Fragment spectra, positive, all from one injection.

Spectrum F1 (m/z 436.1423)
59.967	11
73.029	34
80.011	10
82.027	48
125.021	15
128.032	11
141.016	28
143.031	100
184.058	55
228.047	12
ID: No confident match or formula. RT = 2.6 min

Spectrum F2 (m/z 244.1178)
86.097	10	C5H12N+
121.101	11	C9H13+
154.086	20	C8H12NO2+ loss of C3H6O3
156.102	10	C8H14NO2+ loss of C3H4O3
170.117	25	C9H16NO2+ loss of C2H2O3
172.097	97	C8H14NO3+ loss of C3H4O2
184.097	19	C9H14NO3+ loss of C2H4O2
202.107	100	C9H16NO4+ loss of C2H2O
203.110	11
226.107	15	C11H16NO4+ loss of H2O
ID: Composition C11H18NO5+; not identified further. Estimated probability 1.00. RT = 2.8 min

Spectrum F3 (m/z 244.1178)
141.091	10	C8H13O2+
152.107	12	C9H14NO+ loss of C2H4O4
154.086	22	C8H12NO2+ loss of C3H6O3
156.102	10	C8H14NO2+ loss of C3H4O3
170.117	42	C9H16NO2+ loss of C2H2O3
172.097	96	C8H14NO3+ loss of C3H4O2
184.097	15	C9H14NO3+ loss of C2H4O2
202.107	100	C9H16NO4+ loss of C2H2O
203.110	11
226.107	13
ID: Composition C11H18NO5+; not identified further. Estimated probability 1.00. RT = 2.7 min

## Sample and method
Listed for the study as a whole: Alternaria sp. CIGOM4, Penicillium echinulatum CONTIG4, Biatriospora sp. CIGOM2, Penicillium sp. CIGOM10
Instrument: Q Exactive Plus
Run details: extract: methanol-chloroform 1:1, defatted with hexane; material: fungal solid rice culture extract
Dataset: SELECTED DEEP SEA SEDIMENT FUNGI CIGOM 20211012
Keywords: marine fungi, deep-sea sediments, metabolomics
